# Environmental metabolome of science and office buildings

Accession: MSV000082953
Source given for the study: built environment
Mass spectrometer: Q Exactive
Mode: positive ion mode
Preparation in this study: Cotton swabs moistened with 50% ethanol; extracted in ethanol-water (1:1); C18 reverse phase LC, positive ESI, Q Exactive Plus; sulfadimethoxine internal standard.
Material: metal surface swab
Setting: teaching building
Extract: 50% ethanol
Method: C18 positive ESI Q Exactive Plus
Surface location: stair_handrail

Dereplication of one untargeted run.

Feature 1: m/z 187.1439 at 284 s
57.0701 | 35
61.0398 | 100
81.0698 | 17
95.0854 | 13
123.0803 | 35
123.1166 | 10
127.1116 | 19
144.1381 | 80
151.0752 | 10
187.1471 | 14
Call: Likely formula C9H18N2O2 ([M+H]+, ion C9H19N2O2+).
Possible structures for C9H18N2O2 [M+H]+ (probability): N-carbamoyloctanamide, CCCCCCCC(=O)NC(N)=O 0.47 | Capuride, CCC(C)C(CC)C(=O)NC(N)=O 0.04 | not listed 0.49

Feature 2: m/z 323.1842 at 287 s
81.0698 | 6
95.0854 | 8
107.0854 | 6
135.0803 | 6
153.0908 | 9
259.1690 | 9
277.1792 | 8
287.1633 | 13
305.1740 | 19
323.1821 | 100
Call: Unknown.

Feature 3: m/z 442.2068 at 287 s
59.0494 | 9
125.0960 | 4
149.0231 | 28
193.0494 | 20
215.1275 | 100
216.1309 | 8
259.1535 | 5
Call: Likely formula C21H28O9 ([M+NH4]+, ion C21H32NO9+).

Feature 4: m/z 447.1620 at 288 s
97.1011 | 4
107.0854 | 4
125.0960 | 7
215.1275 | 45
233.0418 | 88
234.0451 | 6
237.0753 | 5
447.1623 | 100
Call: Likely formula C21H28O9 ([M+Na]+, ion C21H28NaO9+). Another ion of the same compound would help confirm this.

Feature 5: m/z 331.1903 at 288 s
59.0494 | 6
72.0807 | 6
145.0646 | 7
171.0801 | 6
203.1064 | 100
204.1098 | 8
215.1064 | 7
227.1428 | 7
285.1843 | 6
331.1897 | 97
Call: Ion formula C20H27O4+; adduct and structure open.

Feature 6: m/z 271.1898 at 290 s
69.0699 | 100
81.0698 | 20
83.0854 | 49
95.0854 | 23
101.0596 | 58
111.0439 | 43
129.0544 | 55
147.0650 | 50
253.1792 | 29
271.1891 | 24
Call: Ion formula C15H27O4+; adduct and structure open.
Possible structures for C15H26O4 [M+H]+ (probability): 6-[(Z)-non-3-enoxy]-6-oxohexanoic acid, CCCCCC=CCCOC(=O)CCCCC(=O)O 0.23 | 1,8-dioxacycloheptadecane-2,7-dione, O=C1CCCCC(=O)OCCCCCCCCCO1 0.07 | not listed 0.70

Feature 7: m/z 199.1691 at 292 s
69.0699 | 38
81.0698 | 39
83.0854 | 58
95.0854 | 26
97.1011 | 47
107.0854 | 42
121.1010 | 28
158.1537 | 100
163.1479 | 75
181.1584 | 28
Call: [M+H]+, C12H22O2, CCCCCCCC1CCCC(=O)O1, 5-Dodecanolide [level 2] Regioisomers cannot be ruled out by MS2. Class: Organoheterocyclic compounds / Lactones.

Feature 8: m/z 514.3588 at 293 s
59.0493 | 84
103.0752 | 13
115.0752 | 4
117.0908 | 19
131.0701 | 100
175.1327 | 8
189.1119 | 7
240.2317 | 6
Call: Peaks explained: 131.0701 C6H11O3+, 117.0908 C6H13O2+, 59.0493 C3H7O+. Likely formula C24H48O10 ([M+NH4]+, ion C24H52NO10+).
Possible structures for C24H48O10 [M+NH4]+ (probability): CC(O)COC(C)COC(C)COC(C)COC(C)COC(C)COC(C)COC(C)C(=O)O (in silico) 0.16 | CC(O)COC(C)COC(C)COC(C)C(=O)OC(C)COC(C)COC(C)COC(C)CO 0.08 | CC(O)COC(C)COC(C)COC(C)COC(C)COC(C)COC(C)COCCC(=O)O 0.04 | not listed 0.72

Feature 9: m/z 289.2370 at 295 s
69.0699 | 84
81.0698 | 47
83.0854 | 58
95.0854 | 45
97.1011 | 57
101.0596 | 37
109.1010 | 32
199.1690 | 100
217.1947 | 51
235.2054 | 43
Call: Likely formula C16H32O4 ([M+H]+, ion C16H33O4+).

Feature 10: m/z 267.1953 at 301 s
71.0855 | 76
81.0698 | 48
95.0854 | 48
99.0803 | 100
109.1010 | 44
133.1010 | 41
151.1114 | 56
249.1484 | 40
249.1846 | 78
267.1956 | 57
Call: Fragments: 249.1846 C16H25O2+, 99.0803 C6H11O+. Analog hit: FA 18:3;O | [M+H]+ | delta -28.0313 | -C2H4. Ion C16H27O3+, neutral C16H26O3. Likely change: C2H4 fewer (chain two carbons shorter). The scaffold is a hypothesis.

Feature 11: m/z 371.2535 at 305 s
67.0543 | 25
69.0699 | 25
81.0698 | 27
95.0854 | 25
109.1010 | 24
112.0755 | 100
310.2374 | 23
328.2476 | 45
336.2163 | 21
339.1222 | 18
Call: C19H35N2O5+ fits the precursor and fragments; [M+H]+ of C19H34N2O5. Structure not assigned.

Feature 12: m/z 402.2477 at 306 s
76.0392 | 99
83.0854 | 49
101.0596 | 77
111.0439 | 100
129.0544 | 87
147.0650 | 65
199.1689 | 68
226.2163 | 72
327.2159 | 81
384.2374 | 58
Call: Likely formula C20H35NO7 ([M+H]+, ion C20H36NO7+). Likely class: Carboxylic acids and derivatives.
Possible structures for C20H35NO7 [M+H]+ (probability): O=C(O)CCCCC(=O)OCCCCCCCCCCCC(=O)NCC(=O)O (in silico) 0.18 | not listed 0.82

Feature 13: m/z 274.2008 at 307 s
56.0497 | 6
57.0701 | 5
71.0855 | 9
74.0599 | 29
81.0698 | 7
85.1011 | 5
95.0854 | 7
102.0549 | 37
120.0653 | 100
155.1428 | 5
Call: Ion formula C14H28NO4+; adduct and structure open. Likely class: Carboxylic acids and derivatives.

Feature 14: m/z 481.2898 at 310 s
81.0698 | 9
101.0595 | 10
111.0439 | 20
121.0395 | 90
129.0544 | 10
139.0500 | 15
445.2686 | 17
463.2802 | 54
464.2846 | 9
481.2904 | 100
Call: Formula only (level 4): ion C25H41N2O7+; adduct uncertain.

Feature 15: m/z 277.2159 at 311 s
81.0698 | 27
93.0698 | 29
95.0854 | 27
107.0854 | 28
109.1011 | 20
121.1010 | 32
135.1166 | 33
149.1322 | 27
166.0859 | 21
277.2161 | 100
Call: C18H28O2, seen as [M+H]+: FA 18:4. Belongs to fatty acid.

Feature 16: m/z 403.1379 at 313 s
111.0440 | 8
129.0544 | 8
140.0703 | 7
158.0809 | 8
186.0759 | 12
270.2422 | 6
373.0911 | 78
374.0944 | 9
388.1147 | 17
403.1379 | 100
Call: Main product ions: 373.0911 C19H17O8+, 129.0544 C6H9O3+, 111.0440 C6H7O2+. Likely formula C21H22O8 ([M+H]+, ion C21H23O8+).

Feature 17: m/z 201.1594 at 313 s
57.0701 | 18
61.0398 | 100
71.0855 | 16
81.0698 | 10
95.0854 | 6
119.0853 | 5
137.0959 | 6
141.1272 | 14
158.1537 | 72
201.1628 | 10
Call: Likely formula C10H20N2O2 ([M+H]+, ion C10H21N2O2+).
Possible structures for C10H20N2O2 [M+H]+ (probability): N-carbamoylnonanamide, CCCCCCCCC(=O)NC(N)=O 0.49 | not listed 0.51

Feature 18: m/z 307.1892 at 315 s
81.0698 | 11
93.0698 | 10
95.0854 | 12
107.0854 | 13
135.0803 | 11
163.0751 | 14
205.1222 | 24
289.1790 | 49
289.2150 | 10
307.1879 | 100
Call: Not annotated.

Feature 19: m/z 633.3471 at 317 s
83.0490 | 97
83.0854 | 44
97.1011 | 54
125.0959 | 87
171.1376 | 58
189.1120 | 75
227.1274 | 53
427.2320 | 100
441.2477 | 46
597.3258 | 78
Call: The ion is best explained as C31H53O13+.

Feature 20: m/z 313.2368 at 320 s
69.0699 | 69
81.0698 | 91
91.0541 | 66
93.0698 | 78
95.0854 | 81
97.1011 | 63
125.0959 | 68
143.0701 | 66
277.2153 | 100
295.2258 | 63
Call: Ion formula C18H33O4+; adduct and structure open.

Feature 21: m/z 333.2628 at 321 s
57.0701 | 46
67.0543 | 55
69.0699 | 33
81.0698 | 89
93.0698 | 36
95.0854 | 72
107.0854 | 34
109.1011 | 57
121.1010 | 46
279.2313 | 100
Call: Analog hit: FA 18:1;O2 | [M+H]+ | delta +18.0106 | +H2O. Ion formula C18H37O5+. Treat the relationship as a lead only.

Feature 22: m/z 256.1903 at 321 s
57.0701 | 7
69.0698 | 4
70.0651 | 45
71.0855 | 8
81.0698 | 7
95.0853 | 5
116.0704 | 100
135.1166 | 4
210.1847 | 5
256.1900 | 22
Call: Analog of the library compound (CCCCCCCCC(=O)NC(CCC)C(=O)O); mass difference -2.0157, -H2. Likely C14H25NO3, observed as [M+H]+. Likely change: two fewer hydrogens (one more ring or double bond). The link is tentative.

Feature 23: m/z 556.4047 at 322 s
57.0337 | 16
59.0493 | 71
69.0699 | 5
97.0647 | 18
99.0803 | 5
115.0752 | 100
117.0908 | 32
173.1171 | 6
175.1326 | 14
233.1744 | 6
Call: Fragments: 117.0908 C6H13O2+, 115.0752 C6H11O2+, 97.0647 C6H9O+, 59.0493 C3H7O+. Likely formula C27H54O10 ([M+NH4]+, ion C27H58NO10+). Likely class: Organooxygen compounds.
Possible structures for C27H54O10 [M+NH4]+ (probability): CC(O)COC(C)COC(C)COC(C)COC(C)COC(C)COC(C)COC(C)COCC1CO1 (in silico) 0.11 | CC(CO)OCC(C)OCC(C)OCC(C)OCC(C)OCC(C)OCC(C)OCC(C)OCC1CO1 (in silico) 0.03 | not listed 0.86

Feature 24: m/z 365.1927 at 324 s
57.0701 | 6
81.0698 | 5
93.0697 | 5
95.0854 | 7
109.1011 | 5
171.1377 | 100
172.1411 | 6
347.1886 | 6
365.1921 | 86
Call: Likely formula C18H30O6 ([M+Na]+, ion C18H30NaO6+).

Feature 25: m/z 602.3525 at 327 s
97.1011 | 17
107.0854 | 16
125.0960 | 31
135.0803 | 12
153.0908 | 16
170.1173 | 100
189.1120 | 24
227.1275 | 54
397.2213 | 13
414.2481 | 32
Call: Ion formula probably C30H52NO11+.

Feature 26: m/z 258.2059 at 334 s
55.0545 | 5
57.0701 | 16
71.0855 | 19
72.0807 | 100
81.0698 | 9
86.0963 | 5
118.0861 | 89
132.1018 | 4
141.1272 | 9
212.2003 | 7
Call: Assigned ions: 141.1272 C9H17O+, 118.0861 C5H12NO2+, 81.0698 C6H9+, 72.0807 C4H10N+, 71.0855 C5H11+, 57.0701 C4H9+. Level 2: C14H27NO3 | [M+H]+ | CCCCCCCCC(=O)NC(CCC)C(=O)O A positional isomer or stereoisomer could give the same spectrum.

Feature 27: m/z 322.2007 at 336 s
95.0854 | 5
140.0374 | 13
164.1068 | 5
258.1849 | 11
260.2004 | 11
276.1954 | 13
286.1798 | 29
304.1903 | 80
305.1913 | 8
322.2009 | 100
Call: Fragments: 304.1903 C18H26NO3+, 286.1798 C18H24NO2+, 276.1954 C17H26NO2+, 260.2004 C17H26NO+, 258.1849 C17H24NO+, 164.1068 C10H14NO+. Ion formula C18H28NO4+; adduct and structure open.

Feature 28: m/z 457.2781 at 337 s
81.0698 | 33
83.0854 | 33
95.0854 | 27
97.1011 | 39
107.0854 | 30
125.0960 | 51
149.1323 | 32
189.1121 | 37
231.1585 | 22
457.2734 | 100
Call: No annotation.

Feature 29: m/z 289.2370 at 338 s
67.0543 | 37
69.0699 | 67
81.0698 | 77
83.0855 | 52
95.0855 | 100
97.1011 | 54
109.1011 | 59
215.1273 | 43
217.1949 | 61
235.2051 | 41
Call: Fragments: 217.1949 C16H25+, 109.1011 C8H13+, 97.1011 C7H13+, 95.0855 C7H11+, 81.0698 C6H9+, 69.0699 C5H9+. Likely formula C16H32O4 ([M+H]+, ion C16H33O4+).

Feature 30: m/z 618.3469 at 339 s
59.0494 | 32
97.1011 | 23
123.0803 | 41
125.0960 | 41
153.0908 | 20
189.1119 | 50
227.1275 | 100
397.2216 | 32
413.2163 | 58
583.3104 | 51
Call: Ion formula C30H52NO12+; adduct and structure open. Another ion of the same compound would help confirm this.

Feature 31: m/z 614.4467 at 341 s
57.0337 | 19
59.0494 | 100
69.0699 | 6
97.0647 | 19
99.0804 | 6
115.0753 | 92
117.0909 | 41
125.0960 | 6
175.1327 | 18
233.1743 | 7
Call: Fragments: 115.0753 C6H11O2+, 59.0494 C3H7O+. Likely formula C30H60O11 ([M+NH4]+, ion C30H64NO11+). Likely class: Organooxygen compounds.
Possible structures for C30H60O11 [M+NH4]+ (probability): CC(O)COC(C)COC(C)COC(C)COC(C)COC(C)COC(C)COC(C)COC(C)COCC1CO1 (in silico) 0.10 | not listed 0.90

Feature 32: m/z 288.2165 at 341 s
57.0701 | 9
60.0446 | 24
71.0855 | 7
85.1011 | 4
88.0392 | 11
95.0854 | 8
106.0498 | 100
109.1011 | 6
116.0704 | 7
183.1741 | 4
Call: C15H29NO4, [M+H]+, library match (level 2). SMILES CCCCCCCCCCCC(=O)NC(CO)C(=O)O The spectrum does not place double bonds or branches.

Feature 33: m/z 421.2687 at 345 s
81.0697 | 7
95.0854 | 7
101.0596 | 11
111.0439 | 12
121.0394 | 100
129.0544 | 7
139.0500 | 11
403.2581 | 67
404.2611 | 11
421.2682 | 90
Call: Formula only (level 4): ion C23H37N2O5+; adduct uncertain.

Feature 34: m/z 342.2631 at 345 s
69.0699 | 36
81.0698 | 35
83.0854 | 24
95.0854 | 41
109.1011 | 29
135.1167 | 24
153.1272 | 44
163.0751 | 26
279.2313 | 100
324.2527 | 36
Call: Ion formula C19H36NO4+; adduct and structure open.

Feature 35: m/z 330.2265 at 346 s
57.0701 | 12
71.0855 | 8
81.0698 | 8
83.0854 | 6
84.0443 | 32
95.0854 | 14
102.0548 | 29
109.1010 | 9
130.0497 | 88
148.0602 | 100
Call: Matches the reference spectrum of glutamate dodecanoic acid. Formula C17H31NO5, ion [M+H]+, structure CCCCCCCCCCCC(=O)NC(CCC(=O)O)C(=O)O. Chain isomers are possible.

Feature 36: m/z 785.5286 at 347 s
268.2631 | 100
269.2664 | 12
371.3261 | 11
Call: Unknown.

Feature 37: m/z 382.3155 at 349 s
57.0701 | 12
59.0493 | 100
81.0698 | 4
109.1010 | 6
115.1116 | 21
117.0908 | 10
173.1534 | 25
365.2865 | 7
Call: Fragments: 173.1534 C10H21O2+, 115.1116 C7H15O+, 59.0493 C3H7O+. Likely formula C19H40O6 ([M+NH4]+, ion C19H44NO6+). Likely class: Organooxygen compounds.
Possible structures for C19H40O6 [M+NH4]+ (probability): 5,8,11,14-tetramethyl-4,7,10,13,16-pentaoxaicosan-2-ol, CCCCOCC(C)OCC(C)OCC(C)OCC(C)OCC(C)O 0.21 | CCCCOC(C)COC(C)COC(C)COC(C)COC(C)CO 0.10 | CC(C)COC(C)COC(C)COC(C)COC(C)COC(C)CO 0.06 | not listed 0.63

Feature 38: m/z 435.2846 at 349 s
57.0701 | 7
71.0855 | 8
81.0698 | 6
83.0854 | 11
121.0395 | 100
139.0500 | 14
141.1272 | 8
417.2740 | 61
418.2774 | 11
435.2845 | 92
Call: Fragment formulas: 417.2740 C24H37N2O4+, 121.0395 C6H5N2O+. Level 4: C24H39N2O5+.
